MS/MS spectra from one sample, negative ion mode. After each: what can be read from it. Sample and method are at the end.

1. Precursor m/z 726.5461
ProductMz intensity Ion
78.9582 24 O3P-
215.8434 8
279.2331 100 C18H31O2-
281.2495 28
301.7720 8
301.8043 15
307.2637 37 C20H35O2-
462.2929 9
464.3147 8 C23H47NO6P-
726.5422 41 precursor
Result: Likely formula C41H78NO7P ([M-H]-, ion C41H77NO7P-). Class: Glycerophospholipids. (p = 0.96). It comes off at 6.7 min. Collision energy 40.

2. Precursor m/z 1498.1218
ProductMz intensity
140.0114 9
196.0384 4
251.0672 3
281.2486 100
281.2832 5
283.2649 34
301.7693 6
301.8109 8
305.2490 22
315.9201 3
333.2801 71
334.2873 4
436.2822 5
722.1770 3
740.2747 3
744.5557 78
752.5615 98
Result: Unassigned. It comes off at 6.7 min. Collision energy 40.

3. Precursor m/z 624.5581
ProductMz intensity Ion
59.0125 82
237.2216 11 C16H29O-
237.8818 10
301.7910 34
308.2965 34 C20H38NO-
564.5345 100 C36H70NO3- (loss of C2H4O2)
Result: Composition C38H74NO5-; not identified further. Class: Sphingolipids. (p = 1.00). It comes off at 6.7 min. Collision energy 40.

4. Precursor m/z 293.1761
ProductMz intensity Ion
71.0128 10 C3H3O2-
84.9744 3
96.9591 9
136.0887 24 C9H12O-•
177.0915 5 C11H13O2-
192.1148 21 C12H16O2-•
193.1591 58 C13H21O-
205.1229 7 C13H17O2- (loss of C4H8O2)
220.1461 47 C14H20O2-•
221.1543 100 C14H21O2- (loss of C3H4O2)
236.1051 76 C13H16O4-•
249.1866 17 C16H25O2- (loss of CO2)
293.1762 48 precursor
Result: Formula only (level 4): ion C17H25O4-; adduct uncertain. It comes off at 6.7 min. Collision energy 40.

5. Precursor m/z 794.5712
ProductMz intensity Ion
78.9579 17
137.1256 9
140.0107 12 C2H7NO4P-
206.0488 9
212.1024 10
301.7939 24
303.2325 100 C20H31O2-
305.2486 21 C20H33O2-
309.2807 14
311.2961 53 C20H39O2-
451.0419 9
477.9038 11
794.5698 18 precursor
Result: PE 20:0_20:4, C45H82NO8P, [M-H]-; phosphatidylethanolamine by its class-specific fragments. It comes off at 6.7 min. Collision energy 40.

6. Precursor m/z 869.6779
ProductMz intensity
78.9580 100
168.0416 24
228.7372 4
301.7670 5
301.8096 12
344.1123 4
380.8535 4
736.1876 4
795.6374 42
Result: Unknown. It comes off at 6.7 min. Collision energy 40.

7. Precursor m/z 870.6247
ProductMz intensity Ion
67.9016 4
78.9578 100
79.9570 4
152.9956 24 C3H6O5P-
168.0418 5
202.0977 4
281.2485 9 C18H33O2-
283.2650 5 C18H35O2-
365.3412 25 C24H45O2-
393.3753 14
452.5384 5
501.3360 12 C27H50O6P-
529.3638 7
783.5900 32 C45H84O8P- (loss of C3H5NO2)
796.6356 29 C47H89O7P-•
Result: [M-H]- of PS 18:1_24:1, C48H90NO10P (rule-based lipid annotation). It comes off at 6.7 min. Collision energy 40.

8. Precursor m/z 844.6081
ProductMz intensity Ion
61.9871 7
78.9577 100
84.0020 3
96.9684 6
140.9821 4
152.9944 37
168.0425 9 C4H11NO4P-
253.2174 18 C16H29O2-
281.2486 11 C18H33O2-
283.2646 6 C18H35O2-
301.7860 5
321.2811 6
337.3118 5 C22H41O2-
339.3276 18
367.3584 38 C24H47O2-
491.1210 3
503.3506 11 C27H52O6P-
512.5324 3
521.3591 5
757.5743 32 C43H82O8P- (loss of C3H5NO2)
770.6178 10
784.6371 10
844.6147 4 precursor
Result: PS 40:1, C46H88NO10P, [M-H]-; phosphatidylserine by its class-specific fragments. It comes off at 6.7 min. Collision energy 40.

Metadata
Organism: Homo sapiens; Rickettsia parkeri
Mass spectrometer: Thermo Q Exactive HF hybrid Orbitrap
Sample: material: A549 cells; strain: A549; time: 4 days; treatment: Rickettsia parkeri infection
Dataset: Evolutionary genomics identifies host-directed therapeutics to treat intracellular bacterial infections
